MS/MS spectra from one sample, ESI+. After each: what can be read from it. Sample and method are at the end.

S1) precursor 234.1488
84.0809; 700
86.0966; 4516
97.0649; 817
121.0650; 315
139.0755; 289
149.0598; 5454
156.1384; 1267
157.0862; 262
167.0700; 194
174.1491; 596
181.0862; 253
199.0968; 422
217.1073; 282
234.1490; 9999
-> The ion is C14H20NO2+. Estimated probability 1.00. Retention time: 3.1 min.
Peak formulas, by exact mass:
- 84.0809 = C5H10N+
- 86.0966 = C5H12N+
- 97.0649 = C6H9O+
- 121.0650 = C8H9O+
- 139.0755 = C8H11O2+ (C6H9N lost)
- 149.0598 = C9H9O2+ (C5H11N lost)
- 234.1490 = precursor

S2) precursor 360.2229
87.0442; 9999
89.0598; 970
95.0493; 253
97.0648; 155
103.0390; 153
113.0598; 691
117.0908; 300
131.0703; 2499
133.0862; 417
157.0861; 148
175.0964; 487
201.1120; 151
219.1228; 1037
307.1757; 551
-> The ion is C14H34NO9+. Another ion of the same compound would help confirm this. Estimated probability 0.93. Retention time: 3.1 min.
Peak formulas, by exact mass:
- 87.0442 = C4H7O2+
- 89.0598 = C4H9O2+
- 113.0598 = C6H9O2+
- 131.0703 = C6H11O3+
- 133.0862 = C6H13O3+
- 175.0964 = C8H15O4+
- 307.1757 = C14H27O7+ (2 H2O + NH3 lost)

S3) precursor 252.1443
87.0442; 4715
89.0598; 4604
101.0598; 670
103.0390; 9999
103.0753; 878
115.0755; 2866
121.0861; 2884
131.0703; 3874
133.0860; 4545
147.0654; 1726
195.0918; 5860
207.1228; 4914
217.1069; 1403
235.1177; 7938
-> Ion C10H22NO6+, likely [M+NH4]+ of C10H18O6; structure open. Estimated probability 0.94. Retention time: 3.2 min.
Structure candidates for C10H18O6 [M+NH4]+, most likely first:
- O=C1COCCOCCOCCOCCO1 (in silico) (17%)
- OCCOC=COC=COCCOCCO (8%)
- not listed (75%)
Peak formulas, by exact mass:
- 87.0442 = C4H7O2+
- 89.0598 = C4H9O2+
- 101.0598 = C5H9O2+
- 103.0390 = C4H7O3+
- 103.0753 = C5H11O2+
- 115.0755 = C6H11O2+
- 121.0861 = C5H13O3+
- 131.0703 = C6H11O3+
- 133.0860 = C6H13O3+
- 147.0654 = C6H11O4+
- 207.1228 = C9H19O5+ (CH3NO lost)
- 217.1069 = C10H17O5+ (H2O + NH3 lost)
- 235.1177 = C10H19O6+ (NH3 lost)

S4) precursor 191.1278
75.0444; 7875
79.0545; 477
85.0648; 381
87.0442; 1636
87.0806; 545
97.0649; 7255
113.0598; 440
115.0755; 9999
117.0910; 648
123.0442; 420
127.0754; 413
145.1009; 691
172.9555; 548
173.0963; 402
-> The ion is C9H19O4+. Estimated probability 1.00. Retention time: 3.2 min.
Peak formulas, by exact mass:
- 75.0444 = C3H7O2+
- 79.0545 = C6H7+
- 87.0442 = C4H7O2+
- 87.0806 = C5H11O+
- 97.0649 = C6H9O+ (C3H10O3 lost)
- 113.0598 = C6H9O2+ (C3H10O2 lost)
- 115.0755 = C6H11O2+ (C3H8O2 lost)
- 117.0910 = C6H13O2+ (C3H6O2 lost)
- 127.0754 = C7H11O2+ (C2H8O2 lost)

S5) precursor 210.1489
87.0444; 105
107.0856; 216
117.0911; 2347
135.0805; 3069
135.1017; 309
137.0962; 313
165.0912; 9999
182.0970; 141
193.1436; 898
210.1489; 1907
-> The ion is C12H20NO2+. Estimated probability 1.00. Retention time: 3.2 min.
Peak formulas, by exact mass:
- 117.0911 = C6H13O2+ (C6H7N lost)
- 135.0805 = C9H11O+ (C3H9NO lost)
- 165.0912 = C10H13O2+ (C2H7N lost)
- 210.1489 = precursor

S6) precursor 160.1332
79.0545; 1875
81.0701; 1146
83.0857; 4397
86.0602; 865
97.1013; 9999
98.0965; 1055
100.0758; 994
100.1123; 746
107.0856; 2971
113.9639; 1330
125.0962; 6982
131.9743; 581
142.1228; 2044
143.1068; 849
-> The ion is C8H18NO2+. Estimated probability 1.00. Retention time: 3.3 min.
Peak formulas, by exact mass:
- 79.0545 = C6H7+ (C2H11NO2 lost)
- 81.0701 = C6H9+ (C2H9NO2 lost)
- 83.0857 = C6H11+ (C2H7NO2 lost)
- 86.0602 = C4H8NO+ (C4H10O lost)
- 97.1013 = C7H13+ (CH5NO2 lost)
- 98.0965 = C6H12N+ (C2H6O2 lost)
- 100.0758 = C5H10NO+ (C3H8O lost)
- 100.1123 = C6H14N+ (C2H4O2 lost)
- 107.0856 = C8H11+ (2 H2O + NH3 lost)
- 125.0962 = C8H13O+ (H2O + NH3 lost)
- 142.1228 = C8H16NO+ (H2O lost)
- 143.1068 = C8H15O2+ (NH3 lost)

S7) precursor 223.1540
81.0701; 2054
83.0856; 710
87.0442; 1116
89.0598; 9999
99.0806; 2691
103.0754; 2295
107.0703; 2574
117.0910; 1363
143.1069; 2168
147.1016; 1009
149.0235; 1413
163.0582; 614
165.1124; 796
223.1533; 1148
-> Ion C10H23O5+, likely [M+H]+ of C10H22O5; structure open. Likely class: Organooxygen compounds. Estimated probability 0.99. Retention time: 3.3 min.
Peak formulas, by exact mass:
- 81.0701 = C6H9+
- 83.0856 = C6H11+
- 87.0442 = C4H7O2+
- 89.0598 = C4H9O2+
- 99.0806 = C6H11O+
- 103.0754 = C5H11O2+
- 107.0703 = C4H11O3+
- 117.0910 = C6H13O2+
- 143.1069 = C8H15O2+ (C2H8O3 lost)
- 147.1016 = C7H15O3+ (C3H8O2 lost)
- 165.1124 = C7H17O4+ (C3H6O lost)
- 223.1533 = precursor

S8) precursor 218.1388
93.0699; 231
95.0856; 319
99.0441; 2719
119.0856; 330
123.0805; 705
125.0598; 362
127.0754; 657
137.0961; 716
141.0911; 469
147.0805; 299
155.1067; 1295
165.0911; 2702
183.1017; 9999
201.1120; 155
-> The ion is C10H20NO4+. Estimated probability 1.00. Retention time: 3.3 min.
Peak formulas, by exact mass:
- 99.0441 = C5H7O2+
- 123.0805 = C8H11O+ (C2H9NO3 lost)
- 127.0754 = C7H11O2+ (C3H9NO2 lost)
- 137.0961 = C9H13O+ (CH7NO3 lost)
- 141.0911 = C8H13O2+ (C2H7NO2 lost)
- 155.1067 = C9H15O2+ (CH5NO2 lost)
- 165.0911 = C10H13O2+ (2 H2O + NH3 lost)
- 183.1017 = C10H15O3+ (H2O + NH3 lost)

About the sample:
Source given for the study: environmental samples
MS platform: Q Exactive
Study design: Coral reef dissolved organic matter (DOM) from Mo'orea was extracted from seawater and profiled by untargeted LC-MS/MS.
Setting: coral reef, Mo'orea
Material: seawater DOM (PPL extract)
Method: Q Exactive LC-MS/MS, PPL extract
Data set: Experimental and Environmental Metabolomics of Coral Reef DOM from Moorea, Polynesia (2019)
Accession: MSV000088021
